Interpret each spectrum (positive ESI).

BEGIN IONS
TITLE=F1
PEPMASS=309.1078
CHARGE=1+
70.0660 8 C4H8N+
86.0972 4 C5H12N+
110.0719 3
130.0869 4 C6H12NO2+ (loss of C8H5NO4)
136.0398 4 C7H6NO2+ (loss of C7H11NO4)
147.0921 4 C9H11N2+ (loss of C5H6O6)
177.0549 5 C10H9O3+ (loss of C4H8N2O3)
192.0891 6
207.1135 29 C11H15N2O2+ (loss of C3H2O4)
213.1239 6
215.1033 4
219.1136 6 C12H15N2O2+ (loss of C2H2O4)
263.1032 4 C13H15N2O4+ (loss of CH2O2)
264.1256 3
291.0988 6 C14H15N2O5+ (loss of H2O)
291.1360 4
292.1192 4
309.1089 100 C14H17N2O6+ (precursor)
END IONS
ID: Ion formula probably C14H17N2O6+. RT = 329 s.
Ranked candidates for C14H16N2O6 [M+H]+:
0.15 Indicaxanthin, O=C([O-])C1=CC(=CC=[N+]2CCCC2C(=O)O)CC(C(=O)O)N1
0.08 O=C(O)C1=NC(C(=O)O)CC(C=CN2CCCC2C(=O)O)=C1
0.77 something else

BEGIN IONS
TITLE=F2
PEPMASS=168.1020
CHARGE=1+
69.0343 1 C4H5O+ (loss of C5H9NO)
73.0656 1 C4H9O+ (loss of C5H5NO)
101.0604 1 C5H9O2+ (loss of C4H5N)
122.0603 1 C7H8NO+ (loss of C2H6O)
126.0552 1 C6H8NO2+ (loss of C3H6)
140.0351 1
140.0711 12 C7H10NO2+ (loss of C2H4)
150.0554 10
150.0918 10 C9H12NO+ (loss of H2O)
168.1022 100 C9H14NO2+ (precursor)
END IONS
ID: Ion formula C9H14NO2+; adduct and structure open. RT = 327 s.
Ranked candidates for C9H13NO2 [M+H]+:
0.24 4-(3-hydroxypropylamino)phenol, OCCCNc1ccc(O)cc1
0.13 pyrithyldione, CCC1(CC)C(=O)C=CN=C1O
0.63 something else

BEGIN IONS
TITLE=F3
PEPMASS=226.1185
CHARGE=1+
70.0659 8 C4H8N+ (loss of C6H8N2O3)
72.0816 4
84.0451 3
95.0498 4 C6H7O+ (loss of C4H9N3O2)
97.0291 6 C5H5O2+ (loss of C5H11N3O)
130.0503 3
137.0601 5 C8H9O2+ (loss of C2H7N3O)
138.0554 5 C7H8NO2+ (loss of C3H8N2O)
152.0711 8 C8H10NO2+ (loss of C2H6N2O)
166.0868 4 C9H12NO2+ (loss of CH4N2O)
180.0659 20 C9H10NO3+ (loss of CH6N2)
180.1019 6
181.0975 4 C9H13N2O2+ (loss of CH3NO)
198.0765 12
208.0617 18
208.1089 100 C10H14N3O2+ (loss of H2O)
209.0924 14 C10H13N2O3+ (loss of NH3)
226.1170 32 C10H16N3O3+ (precursor)
END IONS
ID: Ion formula C10H16N3O3+; adduct and structure open. RT = 327 s

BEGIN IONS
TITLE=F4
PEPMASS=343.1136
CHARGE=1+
70.0659 48 C4H8N+
72.0816 64 C4H10N+
150.0917 31 C9H12NO+ (loss of C5H7NO7)
168.0659 52 C8H10NO3+ (loss of C6H9NO5)
169.1340 18
182.0828 17 C9H12NO3+ (loss of C5H7NO5)
182.1180 38 C10H16NO2+ (loss of C4H3NO6)
198.1129 25 C10H16NO3+ (loss of C4H3NO5)
212.0928 27 C10H14NO4+ (loss of C4H5NO4)
245.1138 41 C10H17N2O5+ (loss of C4H2O3)
269.1138 27 C12H17N2O5+ (loss of C2H2O3)
295.1662 39
297.1091 61 C13H17N2O6+ (loss of CH2O2)
308.1143 22
313.1036 21 C13H17N2O7+ (loss of CH2O)
325.1029 18
326.1248 32
343.1132 100 C14H19N2O8+ (precursor)
END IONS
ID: Ion formula probably C14H19N2O8+. RT = 328 s

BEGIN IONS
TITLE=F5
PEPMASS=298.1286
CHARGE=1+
70.0660 12 C4H8N+
72.0817 6 C4H10N+
81.0343 6 C5H5O+
84.0452 6 C4H6NO+
86.0973 5 C5H12N+
97.0292 8 C5H5O2+
110.0719 7
114.0555 5 C5H8NO2+ (loss of C9H12O4)
142.0505 12 C6H8NO3+ (loss of C8H12O3)
156.0775 7
164.0710 4 C9H10NO2+ (loss of C5H10O4)
166.0727 4 C5H12NO5+ (loss of C9H8O)
192.0657 9 C10H10NO3+ (loss of C4H10O3)
238.0714 18 C11H12NO5+ (loss of C3H8O)
252.1249 5 C13H18NO4+ (loss of CH2O2)
256.0937 10
280.1197 12 C14H18NO5+ (loss of H2O)
298.1314 100 C14H20NO6+ (precursor)
END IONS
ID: Ion formula probably C14H20NO6+. RT = 329 s.
Ranked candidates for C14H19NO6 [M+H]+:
0.08 O=C(O)CCCC(NCCc1ccc(O)c(O)c1)C(=O)O
0.07 COc1cc(CCNC(CCC(=O)O)C(=O)O)ccc1O
0.85 something else

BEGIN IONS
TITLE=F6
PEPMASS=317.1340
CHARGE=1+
70.0659 47 C4H8N+
72.0816 78 C4H10N+
86.0972 100 C5H12N+
143.1183 31 C7H15N2O+ (loss of C6H6O6)
144.1023 36 C7H14NO2+ (loss of C6H7NO5)
148.0610 17 C5H10NO4+ (loss of C8H11NO3)
161.0714 16 C9H9N2O+ (loss of C4H12O6)
171.1138 16 C8H15N2O2+ (loss of C5H6O5)
171.1497 64 C9H19N2O+ (loss of C4H2O6)
179.0821 24 C9H11N2O2+ (loss of C4H10O5)
185.0926 20 C8H13N2O3+ (loss of C5H8O4)
205.0821 22 C7H13N2O5+ (loss of C6H8O2)
221.0925 29 C11H13N2O3+ (loss of C2H8O4)
227.1020 13
239.0758 19
239.1043 35 C11H15N2O4+ (loss of C2H6O3)
257.1136 39 C11H17N2O5+ (loss of C2H4O2)
299.1255 30 C13H19N2O6+ (loss of H2O)
END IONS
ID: Ion formula probably C13H21N2O7+. RT = 327 s

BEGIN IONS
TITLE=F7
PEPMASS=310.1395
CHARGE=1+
70.0659 14 C4H8N+
96.0451 4 C5H6NO+
114.0556 4 C5H8NO2+ (loss of C9H12N2O3)
116.0712 4 C5H10NO2+ (loss of C9H10N2O3)
126.0555 7 C6H8NO2+ (loss of C8H12N2O3)
130.0867 12 C6H12NO2+ (loss of C8H8N2O3)
136.0397 15 C7H6NO2+ (loss of C7H14N2O3)
148.0761 5 C9H10NO+ (loss of C5H10N2O4)
154.0867 5 C8H12NO2+ (loss of C6H8N2O3)
195.1132 5 C10H15N2O2+ (loss of C4H5NO3)
207.1133 83 C11H15N2O2+ (loss of C3H5NO3)
213.1240 31 C10H17N2O3+ (loss of C4H3NO2)
215.1033 14 C9H15N2O4+ (loss of C5H5NO)
235.1080 3 C12H15N2O3+ (loss of C2H5NO2)
253.1185 4 C12H17N2O4+ (loss of C2H3NO)
292.1225 4
293.1146 5 C14H17N2O5+ (loss of NH3)
310.1400 100 C14H20N3O5+ (precursor)
END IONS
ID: Ion formula C14H20N3O5+; adduct and structure open. RT = 326 s

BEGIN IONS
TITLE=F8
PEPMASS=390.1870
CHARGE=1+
70.0659 11 C4H8N+
72.0816 17 C4H10N+
84.0815 6 C5H10N+
85.0292 9 C4H5O2+
86.0972 28 C5H12N+
87.1003 6
122.0242 13 C6H4NO2+
130.0867 100 C6H12NO2+
151.0871 13 C8H11N2O+
158.1183 9 C8H16NO2+
193.0979 10 C10H13N2O2+ (loss of C6H15NO6)
196.0608 8 C9H10NO4+ (loss of C7H18N2O4)
211.1083 10 C10H15N2O3+ (loss of C6H13NO5)
214.0717 13 C9H12NO5+ (loss of C7H16N2O3)
215.1396 8 C10H19N2O3+ (loss of C6H9NO5)
229.1197 28 C10H17N2O4+ (loss of C6H11NO4)
229.1558 21 C11H21N2O3+ (loss of C5H7NO5)
390.1850 11 C16H28N3O8+ (precursor)
END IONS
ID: Ion formula probably C16H28N3O8+. RT = 329 s

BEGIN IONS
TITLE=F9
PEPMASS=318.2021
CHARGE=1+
70.0659 12 C4H8N+
72.0816 89 C4H10N+
84.0816 11 C5H10N+
86.0972 100 C5H12N+
130.0504 9 C5H8NO3+ (loss of C9H20N2O2)
143.1183 73 C7H15N2O+ (loss of C7H13NO4)
144.1024 51 C7H14NO2+ (loss of C7H14N2O3)
147.1132 7 C6H15N2O2+ (loss of C8H13NO3)
148.0610 25 C5H10NO4+ (loss of C9H18N2O)
157.1340 95 C8H17N2O+ (loss of C6H11NO4)
158.1178 12 C8H16NO2+ (loss of C6H12N2O3)
171.1137 18 C8H15N2O2+ (loss of C6H13NO3)
171.1497 57 C9H19N2O+ (loss of C5H9NO4)
185.1291 9 C9H17N2O2+ (loss of C5H11NO3)
199.1442 10 C10H19N2O2+ (loss of C4H9NO3)
201.1237 8 C9H17N2O3+ (loss of C5H11NO2)
205.0826 12 C7H13N2O5+ (loss of C7H15N)
300.1426 6
END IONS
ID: Likely formula C14H27N3O5 ([M+H]+, ion C14H28N3O5+). RT = 325 s

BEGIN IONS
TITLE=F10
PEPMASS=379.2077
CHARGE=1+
70.0659 15 C4H8N+
72.0816 33 C4H10N+
86.0972 9 C5H12N+
110.0718 15
122.0606 15 C7H8NO+
150.0918 10 C9H12NO+
182.1182 16 C10H16NO2+ (loss of C6H15NO6)
196.0972 10 C10H14NO3+ (loss of C6H17NO5)
216.1237 23 C10H18NO4+ (loss of C6H13NO4)
217.1555 19 C10H21N2O3+ (loss of C6H10O5)
236.1044 10
295.1663 100 C15H23N2O4+ (loss of CH8O4)
325.1769 26 C16H25N2O5+ (loss of 3 H2O)
331.1302 16
343.1870 33 C16H27N2O6+ (loss of 2 H2O)
361.1487 15
361.1987 9 C16H29N2O7+ (loss of H2O)
362.1273 14
END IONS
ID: Likely formula C16H30N2O8 ([M+H]+, ion C16H31N2O8+). RT = 327 s

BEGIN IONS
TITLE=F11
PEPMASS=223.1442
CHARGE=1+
73.0292 6 C3H5O2+ (loss of C9H14N2)
87.0448 85 C4H7O2+ (loss of C8H12N2)
115.0395 3
137.1077 61 C8H13N2+ (loss of C4H6O2)
161.1077 4 C10H13N2+ (loss of C2H6O2)
178.0728 27
205.0974 3
206.0826 4
223.1446 100 C12H19N2O2+ (precursor)
END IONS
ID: Ion formula C12H19N2O2+; adduct and structure open. RT = 326 s

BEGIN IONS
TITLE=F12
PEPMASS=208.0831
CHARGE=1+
70.0659 11 C4H8N+ (loss of C4H2N4O2)
84.0452 5 C4H6NO+ (loss of C4H4N4O)
162.0779 84 C7H8N5+ (loss of CH2O2)
180.0660 10
181.0977 15
208.0826 100 C8H10N5O2+ (precursor)
END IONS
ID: The ion is best explained as C8H10N5O2+. RT = 325 s

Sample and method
Source given for the study: cereal vinegar sediment (food)
MS platform: Q Exactive HF-X
Study design: Untargeted LC-MS/MS profiling of the metabolite composition of cereal vinegar sediment, a precipitate from traditional grain vinegar. Runs are replicate extracts of the same sediment in positive mode; the hepatoprotective mouse study is not part of these runs.
Extract: 80% methanol
Method: positive mode, HSS T3, Q Exactive HF-X
Material: cereal vinegar sediment
Data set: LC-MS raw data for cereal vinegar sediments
